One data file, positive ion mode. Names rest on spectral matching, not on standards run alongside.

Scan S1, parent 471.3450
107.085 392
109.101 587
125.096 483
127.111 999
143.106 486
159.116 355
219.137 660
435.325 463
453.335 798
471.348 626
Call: The ion is C30H47O4+. tR 310 s.
Peak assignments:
m/z 107.085 C8H11+
m/z 109.101 C8H13+
m/z 125.096 C8H13O+
m/z 127.111 C8H15O+
m/z 143.106 C8H15O2+
m/z 159.116 C12H15+
m/z 219.137 C14H19O2+
m/z 435.325 C30H43O2+ (2 H2O lost)
m/z 453.335 C30H45O3+ (H2O lost)
m/z 471.348 C30H47O4+ (precursor)

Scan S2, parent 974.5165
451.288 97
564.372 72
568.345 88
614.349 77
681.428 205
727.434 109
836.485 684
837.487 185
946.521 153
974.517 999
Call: No annotation. tR 331 s.

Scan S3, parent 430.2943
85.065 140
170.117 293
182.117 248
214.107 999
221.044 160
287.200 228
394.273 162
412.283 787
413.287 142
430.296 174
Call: Level 3: C26H39NO4 | [M+H]+ | CCC(C)c1c(O)c(C(=O)C2C3C(C)CC(C)CC3C=CC2C2(C)OC2C)c(O)n1C or isomer. tR 330 s.
Peak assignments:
m/z 170.117 C9H16NO2+
m/z 182.117 C10H16NO2+
m/z 214.107 C10H16NO4+
m/z 394.273 C26H36NO2+ (2 H2O lost)
m/z 412.283 C26H38NO3+ (H2O lost)
m/z 430.296 C26H40NO4+ (precursor)

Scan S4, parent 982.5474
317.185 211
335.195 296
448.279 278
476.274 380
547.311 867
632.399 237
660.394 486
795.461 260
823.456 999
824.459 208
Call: Unassigned. tR 317 s.

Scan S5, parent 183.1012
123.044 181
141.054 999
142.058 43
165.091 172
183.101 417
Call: The ion is C10H15O3+. tR 316 s.
Peak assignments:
m/z 123.044 C7H7O2+ (C3H8O lost)
m/z 141.054 C7H9O3+ (C3H6 lost)
m/z 165.091 C10H13O2+ (H2O lost)
m/z 183.101 C10H15O3+ (precursor)

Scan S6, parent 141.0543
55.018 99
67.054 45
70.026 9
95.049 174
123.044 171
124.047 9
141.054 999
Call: The ion is C7H9O3+. tR 325 s.
Peak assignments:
m/z 55.018 C3H3O+ (C4H6O2 lost)
m/z 67.054 C5H7+ (C2H2O3 lost)
m/z 95.049 C6H7O+ (CH2O2 lost)
m/z 123.044 C7H7O2+ (H2O lost)
m/z 141.054 C7H9O3+ (precursor)

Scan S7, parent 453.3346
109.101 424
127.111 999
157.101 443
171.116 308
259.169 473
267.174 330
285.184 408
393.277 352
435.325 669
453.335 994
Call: The ion is C30H45O3+. tR 331 s.
Peak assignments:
m/z 109.101 C8H13+
m/z 127.111 C8H15O+
m/z 157.101 C12H13+
m/z 171.116 C13H15+
m/z 259.169 C17H23O2+ (C13H22O lost)
m/z 267.174 C19H23O+ (C11H22O2 lost)
m/z 285.184 C19H25O2+ (C11H20O lost)
m/z 393.277 C27H37O2+ (C3H8O lost)
m/z 435.325 C30H43O2+ (H2O lost)
m/z 453.335 C30H45O3+ (precursor)

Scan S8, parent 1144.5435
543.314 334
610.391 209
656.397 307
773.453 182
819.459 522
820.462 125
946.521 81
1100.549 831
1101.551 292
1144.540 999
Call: Unknown. tR 326 s.

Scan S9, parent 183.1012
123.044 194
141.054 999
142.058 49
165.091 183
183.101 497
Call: The ion is C10H15O3+. tR 337 s.
Peak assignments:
m/z 123.044 C7H7O2+ (C3H8O lost)
m/z 141.054 C7H9O3+ (C3H6 lost)
m/z 165.091 C10H13O2+ (H2O lost)
m/z 183.101 C10H15O3+ (precursor)

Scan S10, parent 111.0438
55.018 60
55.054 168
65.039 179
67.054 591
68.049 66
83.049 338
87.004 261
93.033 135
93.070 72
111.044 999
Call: The ion is C6H7O2+. tR 320 s.
Peak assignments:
m/z 55.018 C3H3O+ (C3H4O lost)
m/z 55.054 C4H7+ (C2O2 lost)
m/z 65.039 C5H5+ (CH2O2 lost)
m/z 67.054 C5H7+ (CO2 lost)
m/z 83.049 C5H7O+ (CO lost)
m/z 93.033 C6H5O+ (H2O lost)
m/z 111.044 C6H7O2+ (precursor)

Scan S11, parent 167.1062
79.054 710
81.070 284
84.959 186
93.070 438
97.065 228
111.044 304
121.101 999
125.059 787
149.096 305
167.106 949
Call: The ion is C10H15O2+. tR 324 s.
Peak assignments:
m/z 79.054 C6H7+ (C4H8O2 lost)
m/z 81.070 C6H9+ (C4H6O2 lost)
m/z 93.070 C7H9+ (C3H6O2 lost)
m/z 97.065 C6H9O+ (C4H6O lost)
m/z 111.044 C6H7O2+ (C4H8 lost)
m/z 125.059 C7H9O2+ (C3H6 lost)
m/z 149.096 C10H13O+ (H2O lost)
m/z 167.106 C10H15O2+ (precursor)

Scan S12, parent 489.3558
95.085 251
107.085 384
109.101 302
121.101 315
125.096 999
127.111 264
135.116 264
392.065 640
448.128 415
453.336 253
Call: The ion is C30H49O5+. tR 342 s.
Peak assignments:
m/z 95.085 C7H11+
m/z 107.085 C8H11+
m/z 109.101 C8H13+
m/z 125.096 C8H13O+
m/z 127.111 C8H15O+
m/z 135.116 C10H15+
m/z 453.336 C30H45O3+ (2 H2O lost)

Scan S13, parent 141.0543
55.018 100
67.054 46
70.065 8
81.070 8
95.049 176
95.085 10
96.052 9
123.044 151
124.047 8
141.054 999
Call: The ion is C7H9O3+. tR 336 s.
Peak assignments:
m/z 55.018 C3H3O+ (C4H6O2 lost)
m/z 67.054 C5H7+ (C2H2O3 lost)
m/z 95.049 C6H7O+ (CH2O2 lost)
m/z 123.044 C7H7O2+ (H2O lost)
m/z 141.054 C7H9O3+ (precursor)

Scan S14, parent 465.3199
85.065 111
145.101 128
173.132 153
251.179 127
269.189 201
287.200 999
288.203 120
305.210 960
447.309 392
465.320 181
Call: The ion is C27H45O6+. tR 332 s.
Peak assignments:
m/z 85.065 C5H9O+
m/z 145.101 C11H13+
m/z 173.132 C13H17+
m/z 251.179 C19H23+
m/z 287.200 C19H27O2+ (C8H18O4 lost)
m/z 305.210 C19H29O3+ (C8H16O3 lost)
m/z 447.309 C27H43O5+ (H2O lost)
m/z 465.320 C27H45O6+ (precursor)

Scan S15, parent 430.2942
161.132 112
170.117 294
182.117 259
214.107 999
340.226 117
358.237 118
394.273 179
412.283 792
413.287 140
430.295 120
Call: Level 2: C26H39NO4 | [M+H]+ | C1(C2(C)OC2C)C=CC2CC(C)CC(C)C2C1C(=O)c1c(O)c(C(C)CC)n(C)c1O. tR 320 s.
Peak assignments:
m/z 161.132 C12H17+
m/z 170.117 C9H16NO2+
m/z 182.117 C10H16NO2+
m/z 214.107 C10H16NO4+
m/z 340.226 C22H30NO2+ (C4H10O2 lost)
m/z 358.237 C22H32NO3+ (C4H8O lost)
m/z 394.273 C26H36NO2+ (2 H2O lost)
m/z 412.283 C26H38NO3+ (H2O lost)
m/z 430.295 C26H40NO4+ (precursor)

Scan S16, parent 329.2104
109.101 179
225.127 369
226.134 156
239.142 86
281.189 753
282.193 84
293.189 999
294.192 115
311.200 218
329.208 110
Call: The ion is C21H29O3+. tR 320 s.
Peak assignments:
m/z 109.101 C8H13+
m/z 225.127 C16H17O+ (C5H12O2 lost)
m/z 226.134 C16H18O+•
m/z 239.142 C17H19O+ (C4H10O2 lost)
m/z 281.189 C20H25O+ (CH4O2 lost)
m/z 293.189 C21H25O+ (2 H2O lost)
m/z 311.200 C21H27O2+ (H2O lost)
m/z 329.208 C21H29O3+ (precursor)

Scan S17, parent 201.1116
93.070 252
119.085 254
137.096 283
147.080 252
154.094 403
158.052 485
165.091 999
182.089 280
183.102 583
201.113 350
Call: C10H17O4+; most likely C10H16O4 as [M+H]+. No structure assigned. tR 334 s.
Peak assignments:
m/z 93.070 C7H9+ (C3H8O4 lost)
m/z 119.085 C9H11+ (CH6O4 lost)
m/z 137.096 C9H13O+ (CH2O2 + H2O lost)
m/z 147.080 C10H11O+ (3 H2O lost)
m/z 165.091 C10H13O2+ (2 H2O lost)
m/z 183.102 C10H15O3+ (H2O lost)
m/z 201.113 C10H17O4+ (precursor)

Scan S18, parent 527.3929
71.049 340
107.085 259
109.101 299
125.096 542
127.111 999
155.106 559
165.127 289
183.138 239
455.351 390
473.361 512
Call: C30H55O7+; most likely C30H54O7 as [M+H]+. No structure assigned. Likely class: Prenol lipids. tR 340 s.
Peak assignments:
m/z 71.049 C4H7O+
m/z 107.085 C8H11+
m/z 109.101 C8H13+
m/z 125.096 C8H13O+
m/z 127.111 C8H15O+
m/z 155.106 C9H15O2+
m/z 165.127 C11H17O+
m/z 183.138 C11H19O2+
m/z 455.351 C30H47O3+ (H8O4 lost)
m/z 473.361 C30H49O4+ (3 H2O lost)

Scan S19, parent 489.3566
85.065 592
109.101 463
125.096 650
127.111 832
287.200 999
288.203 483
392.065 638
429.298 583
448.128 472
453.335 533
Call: The ion is C30H49O5+. tR 310 s.
Peak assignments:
m/z 85.065 C5H9O+
m/z 109.101 C8H13+
m/z 125.096 C8H13O+
m/z 127.111 C8H15O+
m/z 287.200 C19H27O2+
m/z 429.298 C27H41O4+ (C3H8O lost)
m/z 453.335 C30H45O3+ (2 H2O lost)

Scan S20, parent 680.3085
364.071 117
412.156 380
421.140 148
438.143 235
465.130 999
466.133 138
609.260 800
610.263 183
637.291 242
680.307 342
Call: Unknown. tR 329 s.

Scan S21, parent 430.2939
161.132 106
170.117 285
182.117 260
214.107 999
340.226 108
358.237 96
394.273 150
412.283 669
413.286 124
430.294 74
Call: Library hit: CCC(C)c1c(O)c(C(=O)C2C3C(C)CC(C)CC3C=CC2C2(C)OC2C)c(O)n1C; C26H39NO4; [M+H]+. tR 341 s.
Peak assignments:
m/z 161.132 C12H17+
m/z 170.117 C9H16NO2+
m/z 182.117 C10H16NO2+
m/z 214.107 C10H16NO4+
m/z 340.226 C22H30NO2+ (C4H10O2 lost)
m/z 358.237 C22H32NO3+ (C4H8O lost)
m/z 394.273 C26H36NO2+ (2 H2O lost)
m/z 412.283 C26H38NO3+ (H2O lost)
m/z 430.294 C26H40NO4+ (precursor)

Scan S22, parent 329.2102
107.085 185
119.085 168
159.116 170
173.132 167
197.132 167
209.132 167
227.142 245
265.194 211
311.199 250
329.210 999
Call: The ion is C21H29O3+. tR 309 s.
Peak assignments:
m/z 107.085 C8H11+
m/z 119.085 C9H11+
m/z 159.116 C12H15+ (C9H14O3 lost)
m/z 173.132 C13H17+ (C8H12O3 lost)
m/z 197.132 C15H17+ (C6H12O3 lost)
m/z 209.132 C16H17+ (C5H12O3 lost)
m/z 227.142 C16H19O+ (C5H10O2 lost)
m/z 265.194 C20H25+ (CH2O2 + H2O lost)
m/z 311.199 C21H27O2+ (H2O lost)
m/z 329.210 C21H29O3+ (precursor)

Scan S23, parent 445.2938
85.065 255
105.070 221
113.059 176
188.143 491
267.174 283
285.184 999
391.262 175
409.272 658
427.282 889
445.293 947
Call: The ion is C27H41O5+. tR 322 s.
Peak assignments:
m/z 85.065 C5H9O+
m/z 105.070 C8H9+
m/z 113.059 C6H9O2+
m/z 267.174 C19H23O+ (C8H18O4 lost)
m/z 285.184 C19H25O2+ (C8H16O3 lost)
m/z 391.262 C27H35O2+ (3 H2O lost)
m/z 409.272 C27H37O3+ (2 H2O lost)
m/z 427.282 C27H39O4+ (H2O lost)
m/z 445.293 C27H41O5+ (precursor)

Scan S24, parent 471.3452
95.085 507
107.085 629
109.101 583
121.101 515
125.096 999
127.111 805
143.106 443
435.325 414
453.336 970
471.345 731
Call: The ion is C30H47O4+. tR 333 s.
Peak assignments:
m/z 95.085 C7H11+
m/z 107.085 C8H11+
m/z 109.101 C8H13+
m/z 125.096 C8H13O+
m/z 127.111 C8H15O+
m/z 143.106 C8H15O2+
m/z 435.325 C30H43O2+ (2 H2O lost)
m/z 453.336 C30H45O3+ (H2O lost)
m/z 471.345 C30H47O4+ (precursor)

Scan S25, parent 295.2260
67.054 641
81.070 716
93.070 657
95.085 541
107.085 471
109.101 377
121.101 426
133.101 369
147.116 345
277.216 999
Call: The ion is C18H31O3+. tR 324 s.
Peak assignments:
m/z 67.054 C5H7+
m/z 81.070 C6H9+
m/z 93.070 C7H9+
m/z 95.085 C7H11+
m/z 107.085 C8H11+ (C10H20O3 lost)
m/z 109.101 C8H13+ (C10H18O3 lost)
m/z 133.101 C10H13+ (C8H18O3 lost)
m/z 147.116 C11H15+ (C7H16O3 lost)
m/z 277.216 C18H29O2+ (H2O lost)

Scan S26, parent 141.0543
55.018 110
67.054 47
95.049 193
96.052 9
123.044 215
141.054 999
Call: The ion is C7H9O3+. tR 315 s.
Peak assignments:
m/z 55.018 C3H3O+ (C4H6O2 lost)
m/z 67.054 C5H7+ (C2H2O3 lost)
m/z 95.049 C6H7O+ (CH2O2 lost)
m/z 123.044 C7H7O2+ (H2O lost)
m/z 141.054 C7H9O3+ (precursor)

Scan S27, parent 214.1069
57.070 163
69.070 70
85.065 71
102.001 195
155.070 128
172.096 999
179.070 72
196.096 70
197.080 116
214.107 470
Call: The ion is C10H16NO4+. tR 330 s.
Peak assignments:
m/z 57.070 C4H9+ (C6H7NO4 lost)
m/z 69.070 C5H9+ (C5H7NO4 lost)
m/z 85.065 C5H9O+ (C5H7NO3 lost)
m/z 155.070 C8H11O3+ (C2H5NO lost)
m/z 172.096 C8H14NO3+ (C2H2O lost)
m/z 179.070 C10H11O3+ (H2O + NH3 lost)
m/z 196.096 C10H14NO3+ (H2O lost)
m/z 197.080 C10H13O4+ (NH3 lost)
m/z 214.107 C10H16NO4+ (precursor)

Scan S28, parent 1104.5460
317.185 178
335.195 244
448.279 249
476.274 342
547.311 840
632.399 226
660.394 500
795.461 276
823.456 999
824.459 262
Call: No confident match or formula. tR 337 s.

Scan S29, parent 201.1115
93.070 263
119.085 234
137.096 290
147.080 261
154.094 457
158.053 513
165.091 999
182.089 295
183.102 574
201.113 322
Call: C10H17O4+; most likely C10H16O4 as [M+H]+. No structure assigned. tR 313 s.
Peak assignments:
m/z 93.070 C7H9+ (C3H8O4 lost)
m/z 119.085 C9H11+ (CH6O4 lost)
m/z 137.096 C9H13O+ (CH2O2 + H2O lost)
m/z 147.080 C10H11O+ (3 H2O lost)
m/z 165.091 C10H13O2+ (2 H2O lost)
m/z 183.102 C10H15O3+ (H2O lost)
m/z 201.113 C10H17O4+ (precursor)

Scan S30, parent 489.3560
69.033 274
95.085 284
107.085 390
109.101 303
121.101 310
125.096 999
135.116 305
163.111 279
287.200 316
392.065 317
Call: The ion is C30H49O5+. Likely class: Prenol lipids. tR 332 s.
Peak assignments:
m/z 69.033 C4H5O+
m/z 95.085 C7H11+
m/z 107.085 C8H11+
m/z 109.101 C8H13+
m/z 125.096 C8H13O+
m/z 135.116 C10H15+
m/z 163.111 C11H15O+
m/z 287.200 C19H27O2+

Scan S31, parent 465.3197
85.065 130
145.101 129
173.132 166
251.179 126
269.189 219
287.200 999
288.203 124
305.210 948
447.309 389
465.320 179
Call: The ion is C27H45O6+. tR 311 s.
Peak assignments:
m/z 85.065 C5H9O+
m/z 145.101 C11H13+
m/z 173.132 C13H17+
m/z 251.179 C19H23+
m/z 287.200 C19H27O2+ (C8H18O4 lost)
m/z 305.210 C19H29O3+ (C8H16O3 lost)
m/z 447.309 C27H43O5+ (H2O lost)
m/z 465.320 C27H45O6+ (precursor)

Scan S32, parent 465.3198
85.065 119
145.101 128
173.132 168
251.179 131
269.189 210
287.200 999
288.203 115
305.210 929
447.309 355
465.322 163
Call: The ion is C27H45O6+. tR 322 s.
Peak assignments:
m/z 85.065 C5H9O+
m/z 145.101 C11H13+
m/z 173.132 C13H17+
m/z 251.179 C19H23+
m/z 287.200 C19H27O2+ (C8H18O4 lost)
m/z 305.210 C19H29O3+ (C8H16O3 lost)
m/z 447.309 C27H43O5+ (H2O lost)
m/z 465.322 C27H45O6+ (precursor)

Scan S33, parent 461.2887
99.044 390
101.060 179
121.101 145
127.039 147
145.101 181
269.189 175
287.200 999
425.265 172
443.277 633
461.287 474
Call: The ion is C27H41O6+. tR 323 s.
Peak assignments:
m/z 99.044 C5H7O2+
m/z 101.060 C5H9O2+
m/z 127.039 C6H7O3+
m/z 145.101 C11H13+
m/z 269.189 C19H25O+ (C8H16O5 lost)
m/z 287.200 C19H27O2+ (C8H14O4 lost)
m/z 443.277 C27H39O5+ (H2O lost)
m/z 461.287 C27H41O6+ (precursor)

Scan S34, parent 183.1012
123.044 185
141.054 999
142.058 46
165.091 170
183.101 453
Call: The ion is C10H15O3+. tR 327 s.
Peak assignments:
m/z 123.044 C7H7O2+ (C3H8O lost)
m/z 141.054 C7H9O3+ (C3H6 lost)
m/z 165.091 C10H13O2+ (H2O lost)
m/z 183.101 C10H15O3+ (precursor)

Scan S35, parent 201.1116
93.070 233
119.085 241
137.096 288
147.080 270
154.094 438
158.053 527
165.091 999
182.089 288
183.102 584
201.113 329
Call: C10H17O4+; most likely C10H16O4 as [M+H]+. No structure assigned. tR 323 s.
Peak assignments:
m/z 93.070 C7H9+ (C3H8O4 lost)
m/z 119.085 C9H11+ (CH6O4 lost)
m/z 137.096 C9H13O+ (CH2O2 + H2O lost)
m/z 147.080 C10H11O+ (3 H2O lost)
m/z 165.091 C10H13O2+ (2 H2O lost)
m/z 183.102 C10H15O3+ (H2O lost)
m/z 201.113 C10H17O4+ (precursor)

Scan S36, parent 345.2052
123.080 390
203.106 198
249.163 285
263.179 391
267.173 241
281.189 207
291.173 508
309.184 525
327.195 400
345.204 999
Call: The ion is C21H29O4+. Likely class: Steroids and steroid derivatives. tR 316 s.
Peak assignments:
m/z 123.080 C8H11O+
m/z 203.106 C13H15O2+ (C8H14O2 lost)
m/z 249.163 C19H21+ (C2H8O4 lost)
m/z 263.179 C20H23+ (CH6O4 lost)
m/z 267.173 C19H23O+ (C2H6O3 lost)
m/z 281.189 C20H25O+ (CH2O2 + H2O lost)
m/z 291.173 C21H23O+ (3 H2O lost)
m/z 309.184 C21H25O2+ (2 H2O lost)
m/z 327.195 C21H27O3+ (H2O lost)
m/z 345.204 C21H29O4+ (precursor)

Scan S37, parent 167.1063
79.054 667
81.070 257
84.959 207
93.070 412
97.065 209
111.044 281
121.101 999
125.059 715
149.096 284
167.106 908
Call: The ion is C10H15O2+. tR 312 s.
Peak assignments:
m/z 79.054 C6H7+ (C4H8O2 lost)
m/z 81.070 C6H9+ (C4H6O2 lost)
m/z 93.070 C7H9+ (C3H6O2 lost)
m/z 97.065 C6H9O+ (C4H6O lost)
m/z 111.044 C6H7O2+ (C4H8 lost)
m/z 125.059 C7H9O2+ (C3H6 lost)
m/z 149.096 C10H13O+ (H2O lost)
m/z 167.106 C10H15O2+ (precursor)

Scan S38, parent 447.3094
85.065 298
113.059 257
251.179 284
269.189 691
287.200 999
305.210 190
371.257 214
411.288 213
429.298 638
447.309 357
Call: The ion is C27H43O5+. Likely class: Steroids and steroid derivatives. tR 333 s.
Peak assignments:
m/z 85.065 C5H9O+
m/z 113.059 C6H9O2+
m/z 269.189 C19H25O+ (C8H18O4 lost)
m/z 287.200 C19H27O2+ (C8H16O3 lost)
m/z 305.210 C19H29O3+ (C8H14O2 lost)
m/z 371.257 C24H35O3+ (C3H8O2 lost)
m/z 411.288 C27H39O3+ (2 H2O lost)
m/z 429.298 C27H41O4+ (H2O lost)
m/z 447.309 C27H43O5+ (precursor)

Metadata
Sample origin: Alternaria
Acquired on: Q Exactive
Study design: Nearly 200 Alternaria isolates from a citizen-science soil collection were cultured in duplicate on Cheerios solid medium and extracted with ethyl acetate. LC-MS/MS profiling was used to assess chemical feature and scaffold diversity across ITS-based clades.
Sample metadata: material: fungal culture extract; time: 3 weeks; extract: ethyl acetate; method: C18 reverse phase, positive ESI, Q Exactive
Dataset: Chemical and Genetic Fungal Diversity
